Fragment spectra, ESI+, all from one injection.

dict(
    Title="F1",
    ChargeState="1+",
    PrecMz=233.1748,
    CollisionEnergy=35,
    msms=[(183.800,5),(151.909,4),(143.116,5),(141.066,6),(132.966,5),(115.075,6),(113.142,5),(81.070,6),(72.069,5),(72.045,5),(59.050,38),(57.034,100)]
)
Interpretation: The ion is C12H25O4+. (p = 0.98). Eluted at 6.4 min.
Peak formulas, by exact mass: m/z 57.034 C3H5O+ (loss of C9H20O3); m/z 59.050 C3H7O+ (loss of C9H18O3); m/z 81.070 C6H9+ (loss of C6H16O4); m/z 115.075 C6H11O2+ (loss of C6H14O2)
Ranked candidates: 0.05 C=CCOCC(C)OCC(C)OCC(C)O as [M+H]+; 0.05 Tetrapropylene glycol, CC(O)COC(C)COC(C)COC(C)CO as [M+H-H2O]+; 0.90 none of these

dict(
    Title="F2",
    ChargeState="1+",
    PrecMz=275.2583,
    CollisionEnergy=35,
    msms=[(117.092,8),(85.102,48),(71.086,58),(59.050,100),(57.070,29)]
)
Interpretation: C16H35O3+; most likely C16H34O3 as [M+H]+. No structure assigned. (p = 0.99). Eluted at 6.4 min.
Peak formulas, by exact mass: m/z 57.070 C4H9+; m/z 59.050 C3H7O+; m/z 71.086 C5H11+; m/z 85.102 C6H13+ (loss of C10H22O3); m/z 117.092 C6H13O2+ (loss of C10H22O)
Ranked candidates for C16H34O3 [M+H]+: 0.11 1-(1-decoxypropan-2-yloxy)propan-2-ol, CCCCCCCCCCOCC(C)OCC(C)O; 0.08 CC(C)CCCC(C)CCOCC(C)OCC(C)O (in silico); 0.81 none of these

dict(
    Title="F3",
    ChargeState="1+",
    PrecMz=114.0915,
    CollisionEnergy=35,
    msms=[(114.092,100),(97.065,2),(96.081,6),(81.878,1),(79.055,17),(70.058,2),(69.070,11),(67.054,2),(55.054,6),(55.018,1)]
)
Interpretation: The ion is C6H12NO+. (p = 1.00). Eluted at 6.4 min.
Peak formulas, by exact mass: m/z 55.018 C3H3O+ (loss of C3H9N); m/z 55.054 C4H7+ (loss of C2H5NO); m/z 67.054 C5H7+ (loss of CH5NO); m/z 69.070 C5H9+ (loss of CH3NO); m/z 79.055 C6H7+ (loss of H2O + NH3); m/z 96.081 C6H10N+ (loss of H2O); m/z 97.065 C6H9O+ (loss of NH3); m/z 114.092 precursor

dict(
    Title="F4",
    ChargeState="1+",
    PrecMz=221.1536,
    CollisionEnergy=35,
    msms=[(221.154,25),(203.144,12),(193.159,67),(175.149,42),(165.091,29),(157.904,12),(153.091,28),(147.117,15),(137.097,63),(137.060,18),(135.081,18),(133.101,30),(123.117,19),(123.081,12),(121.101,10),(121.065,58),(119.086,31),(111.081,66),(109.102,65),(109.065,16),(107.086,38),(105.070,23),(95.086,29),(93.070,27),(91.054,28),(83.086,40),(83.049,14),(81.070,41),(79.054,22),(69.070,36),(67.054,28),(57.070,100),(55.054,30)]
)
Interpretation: The ion is C14H21O2+. (p = 1.00). Eluted at 6.4 min.
Peak formulas, by exact mass: m/z 55.054 C4H7+ (loss of C10H14O2); m/z 57.070 C4H9+ (loss of C10H12O2); m/z 67.054 C5H7+ (loss of C9H14O2); m/z 69.070 C5H9+ (loss of C9H12O2); m/z 79.054 C6H7+ (loss of C8H14O2); m/z 81.070 C6H9+ (loss of C8H12O2); m/z 83.049 C5H7O+ (loss of C9H14O); m/z 83.086 C6H11+ (loss of C8H10O2); m/z 91.054 C7H7+ (loss of C7H14O2); m/z 93.070 C7H9+ (loss of C7H12O2); m/z 95.086 C7H11+ (loss of C7H10O2); m/z 105.070 C8H9+ (loss of C6H12O2); m/z 107.086 C8H11+ (loss of C6H10O2); m/z 109.065 C7H9O+ (loss of C7H12O); m/z 109.102 C8H13+ (loss of C6H8O2); m/z 111.081 C7H11O+ (loss of C7H10O); m/z 119.086 C9H11+ (loss of C5H10O2); m/z 121.065 C8H9O+ (loss of C6H12O); m/z 121.101 C9H13+ (loss of C5H8O2); m/z 123.081 C8H11O+ (loss of C6H10O); m/z 123.117 C9H15+ (loss of C5H6O2); m/z 133.101 C10H13+ (loss of C4H8O2); m/z 135.081 C9H11O+ (loss of C5H10O); m/z 137.060 C8H9O2+ (loss of C6H12); m/z 137.097 C9H13O+ (loss of C5H8O); m/z 147.117 C11H15+ (loss of C3H6O2); m/z 153.091 C9H13O2+ (loss of C5H8); m/z 165.091 C10H13O2+ (loss of C4H8); m/z 175.149 C13H19+ (loss of CH2O2); m/z 193.159 C13H21O+ (loss of CO); m/z 203.144 C14H19O+ (loss of H2O); m/z 221.154 precursor

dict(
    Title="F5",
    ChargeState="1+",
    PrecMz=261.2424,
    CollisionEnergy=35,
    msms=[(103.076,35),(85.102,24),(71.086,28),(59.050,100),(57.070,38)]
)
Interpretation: C15H33O3+; most likely C15H32O3 as [M+H]+. No structure assigned. Likely class: Organooxygen compounds. (p = 0.97). Eluted at 6.4 min.
Peak formulas, by exact mass: m/z 57.070 C4H9+; m/z 59.050 C3H7O+; m/z 71.086 C5H11+ (loss of C10H22O3); m/z 85.102 C6H13+ (loss of C9H20O3); m/z 103.076 C5H11O2+ (loss of C10H22O)
Ranked candidates for C15H32O3 [M+H]+: 0.45 1-[2-(2-methoxyethoxy)ethoxy]decane, CCCCCCCCCCOCCOCCOC; 0.55 none of these

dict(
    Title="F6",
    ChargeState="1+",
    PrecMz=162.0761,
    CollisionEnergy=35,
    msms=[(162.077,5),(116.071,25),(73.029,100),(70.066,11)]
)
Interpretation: The ion is C6H12NO4+. (p = 0.99). Eluted at 6.4 min.
Peak formulas, by exact mass: m/z 70.066 C4H8N+ (loss of C2H4O4); m/z 73.029 C3H5O2+ (loss of C3H7NO2); m/z 116.071 C5H10NO2+ (loss of CH2O2); m/z 162.077 precursor

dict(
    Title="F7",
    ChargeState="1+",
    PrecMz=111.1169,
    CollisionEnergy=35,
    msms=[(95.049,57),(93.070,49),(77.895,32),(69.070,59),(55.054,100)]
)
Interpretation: The ion is C8H15+. (p = 1.00). Eluted at 6.4 min.
Peak formulas, by exact mass: m/z 55.054 C4H7+ (loss of C4H8); m/z 69.070 C5H9+ (loss of C3H6)

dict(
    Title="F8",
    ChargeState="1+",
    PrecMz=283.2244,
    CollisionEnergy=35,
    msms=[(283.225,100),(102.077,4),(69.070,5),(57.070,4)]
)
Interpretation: C15H32NaO3+; most likely C15H32O3 as [M+Na]+. No structure assigned. Likely class: Organooxygen compounds. This ion alone may not settle the call. (p = 0.90). Eluted at 6.5 min.
Peak formulas, by exact mass: m/z 57.070 C4H9+; m/z 69.070 C5H9+; m/z 283.225 precursor

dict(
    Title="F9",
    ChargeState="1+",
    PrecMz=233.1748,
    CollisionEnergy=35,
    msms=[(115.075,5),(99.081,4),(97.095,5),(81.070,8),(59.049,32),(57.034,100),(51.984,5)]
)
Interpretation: The ion is C12H25O4+. (p = 0.98). Eluted at 6.5 min.
Peak formulas, by exact mass: m/z 57.034 C3H5O+ (loss of C9H20O3); m/z 59.049 C3H7O+ (loss of C9H18O3); m/z 81.070 C6H9+ (loss of C6H16O4); m/z 99.081 C6H11O+ (loss of C6H14O3); m/z 115.075 C6H11O2+ (loss of C6H14O2)
Ranked candidates: 0.05 C=CCOCC(C)OCC(C)OCC(C)O as [M+H]+; 0.05 Tetrapropylene glycol, CC(O)COC(C)COC(C)COC(C)CO as [M+H-H2O]+; 0.90 none of these

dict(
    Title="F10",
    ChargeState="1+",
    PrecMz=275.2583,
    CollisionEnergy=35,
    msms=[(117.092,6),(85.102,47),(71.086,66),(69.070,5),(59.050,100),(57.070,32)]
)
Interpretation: C16H35O3+; most likely C16H34O3 as [M+H]+. No structure assigned. (p = 0.99). Eluted at 6.5 min.
Peak formulas, by exact mass: m/z 57.070 C4H9+; m/z 59.050 C3H7O+; m/z 69.070 C5H9+; m/z 71.086 C5H11+; m/z 85.102 C6H13+ (loss of C10H22O3); m/z 117.092 C6H13O2+ (loss of C10H22O)
Ranked candidates for C16H34O3 [M+H]+: 0.11 1-(1-decoxypropan-2-yloxy)propan-2-ol, CCCCCCCCCCOCC(C)OCC(C)O; 0.08 CC(C)CCCC(C)CCOCC(C)OCC(C)O (in silico); 0.81 none of these

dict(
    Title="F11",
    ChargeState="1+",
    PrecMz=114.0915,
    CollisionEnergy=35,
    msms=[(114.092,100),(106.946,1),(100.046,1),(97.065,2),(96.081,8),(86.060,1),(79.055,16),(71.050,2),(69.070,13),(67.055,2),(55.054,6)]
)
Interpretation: The ion is C6H12NO+. (p = 1.00). Eluted at 6.5 min.
Peak formulas, by exact mass: m/z 55.054 C4H7+ (loss of C2H5NO); m/z 67.055 C5H7+ (loss of CH5NO); m/z 69.070 C5H9+ (loss of CH3NO); m/z 71.050 C4H7O+ (loss of C2H5N); m/z 79.055 C6H7+ (loss of H2O + NH3); m/z 86.060 C4H8NO+ (loss of C2H4); m/z 96.081 C6H10N+ (loss of H2O); m/z 97.065 C6H9O+ (loss of NH3); m/z 114.092 precursor

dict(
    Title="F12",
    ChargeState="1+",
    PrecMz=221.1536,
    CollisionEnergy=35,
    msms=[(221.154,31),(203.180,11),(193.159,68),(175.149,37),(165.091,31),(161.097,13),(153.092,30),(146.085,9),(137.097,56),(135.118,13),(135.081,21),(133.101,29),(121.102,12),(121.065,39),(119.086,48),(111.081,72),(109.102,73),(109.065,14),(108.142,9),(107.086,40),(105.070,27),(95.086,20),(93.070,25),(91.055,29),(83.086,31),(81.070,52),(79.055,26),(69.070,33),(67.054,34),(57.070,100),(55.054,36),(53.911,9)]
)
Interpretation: The ion is C14H21O2+. (p = 1.00). Eluted at 6.5 min.
Peak formulas, by exact mass: m/z 55.054 C4H7+ (loss of C10H14O2); m/z 57.070 C4H9+ (loss of C10H12O2); m/z 67.054 C5H7+ (loss of C9H14O2); m/z 69.070 C5H9+ (loss of C9H12O2); m/z 79.055 C6H7+ (loss of C8H14O2); m/z 81.070 C6H9+ (loss of C8H12O2); m/z 83.086 C6H11+ (loss of C8H10O2); m/z 91.055 C7H7+ (loss of C7H14O2); m/z 93.070 C7H9+ (loss of C7H12O2); m/z 95.086 C7H11+ (loss of C7H10O2); m/z 105.070 C8H9+ (loss of C6H12O2); m/z 107.086 C8H11+ (loss of C6H10O2); m/z 109.065 C7H9O+ (loss of C7H12O); m/z 109.102 C8H13+ (loss of C6H8O2); m/z 111.081 C7H11O+ (loss of C7H10O); m/z 119.086 C9H11+ (loss of C5H10O2); m/z 121.065 C8H9O+ (loss of C6H12O); m/z 121.102 C9H13+ (loss of C5H8O2); m/z 133.101 C10H13+ (loss of C4H8O2); m/z 135.081 C9H11O+ (loss of C5H10O); m/z 135.118 C10H15+ (loss of C4H6O2); m/z 137.097 C9H13O+ (loss of C5H8O); m/z 153.092 C9H13O2+ (loss of C5H8); m/z 161.097 C11H13O+ (loss of C3H8O); m/z 165.091 C10H13O2+ (loss of C4H8); m/z 175.149 C13H19+ (loss of CH2O2); m/z 193.159 C13H21O+ (loss of CO); m/z 221.154 precursor

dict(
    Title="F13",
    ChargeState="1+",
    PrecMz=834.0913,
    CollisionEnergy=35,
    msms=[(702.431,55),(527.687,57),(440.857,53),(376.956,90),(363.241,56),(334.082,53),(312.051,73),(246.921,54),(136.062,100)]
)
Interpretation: No annotation. Eluted at 6.5 min.

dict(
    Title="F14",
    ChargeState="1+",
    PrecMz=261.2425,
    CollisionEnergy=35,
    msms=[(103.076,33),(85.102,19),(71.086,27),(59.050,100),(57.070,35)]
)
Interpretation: C15H33O3+; most likely C15H32O3 as [M+H]+. No structure assigned. Likely class: Organooxygen compounds. (p = 0.97). Eluted at 6.5 min.
Peak formulas, by exact mass: m/z 57.070 C4H9+; m/z 59.050 C3H7O+; m/z 71.086 C5H11+ (loss of C10H22O3); m/z 85.102 C6H13+ (loss of C9H20O3); m/z 103.076 C5H11O2+ (loss of C10H22O)
Ranked candidates for C15H32O3 [M+H]+: 0.45 1-[2-(2-methoxyethoxy)ethoxy]decane, CCCCCCCCCCOCCOCCOC; 0.55 none of these

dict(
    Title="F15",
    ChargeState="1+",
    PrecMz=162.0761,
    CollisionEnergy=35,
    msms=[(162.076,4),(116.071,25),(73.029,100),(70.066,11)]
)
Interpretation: The ion is C6H12NO4+. (p = 0.99). Eluted at 6.5 min.
Peak formulas, by exact mass: m/z 70.066 C4H8N+ (loss of C2H4O4); m/z 73.029 C3H5O2+ (loss of C3H7NO2); m/z 116.071 C5H10NO2+ (loss of CH2O2); m/z 162.076 precursor

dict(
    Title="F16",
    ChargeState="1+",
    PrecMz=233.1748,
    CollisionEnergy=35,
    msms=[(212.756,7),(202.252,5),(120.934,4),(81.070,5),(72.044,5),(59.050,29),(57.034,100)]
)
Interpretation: The ion is C12H25O4+. (p = 0.98). Eluted at 6.6 min.
Peak formulas, by exact mass: m/z 57.034 C3H5O+ (loss of C9H20O3); m/z 59.050 C3H7O+ (loss of C9H18O3); m/z 81.070 C6H9+ (loss of C6H16O4)
Ranked candidates: 0.05 C=CCOCC(C)OCC(C)OCC(C)O as [M+H]+; 0.05 Tetrapropylene glycol, CC(O)COC(C)COC(C)COC(C)CO as [M+H-H2O]+; 0.90 none of these

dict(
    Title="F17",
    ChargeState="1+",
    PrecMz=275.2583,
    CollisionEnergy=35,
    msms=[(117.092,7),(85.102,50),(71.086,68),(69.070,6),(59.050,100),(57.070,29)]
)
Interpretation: C16H35O3+; most likely C16H34O3 as [M+H]+. No structure assigned. (p = 0.99). Eluted at 6.6 min.
Peak formulas, by exact mass: m/z 57.070 C4H9+; m/z 59.050 C3H7O+; m/z 69.070 C5H9+; m/z 71.086 C5H11+; m/z 85.102 C6H13+ (loss of C10H22O3); m/z 117.092 C6H13O2+ (loss of C10H22O)
Ranked candidates for C16H34O3 [M+H]+: 0.11 1-(1-decoxypropan-2-yloxy)propan-2-ol, CCCCCCCCCCOCC(C)OCC(C)O; 0.08 CC(C)CCCC(C)CCOCC(C)OCC(C)O (in silico); 0.81 none of these

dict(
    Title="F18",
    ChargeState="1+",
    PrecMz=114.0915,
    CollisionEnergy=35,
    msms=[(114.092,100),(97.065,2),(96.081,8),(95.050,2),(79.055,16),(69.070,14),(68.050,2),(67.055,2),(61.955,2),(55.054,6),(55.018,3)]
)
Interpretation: The ion is C6H12NO+. (p = 1.00). Eluted at 6.6 min.
Peak formulas, by exact mass: m/z 55.018 C3H3O+ (loss of C3H9N); m/z 55.054 C4H7+ (loss of C2H5NO); m/z 67.055 C5H7+ (loss of CH5NO); m/z 68.050 C4H6N+ (loss of C2H6O); m/z 69.070 C5H9+ (loss of CH3NO); m/z 79.055 C6H7+ (loss of H2O + NH3); m/z 96.081 C6H10N+ (loss of H2O); m/z 97.065 C6H9O+ (loss of NH3); m/z 114.092 precursor

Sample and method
Source: Vibrio cholerae
Acquired on: Thermo Fusion Orbitrap
Sample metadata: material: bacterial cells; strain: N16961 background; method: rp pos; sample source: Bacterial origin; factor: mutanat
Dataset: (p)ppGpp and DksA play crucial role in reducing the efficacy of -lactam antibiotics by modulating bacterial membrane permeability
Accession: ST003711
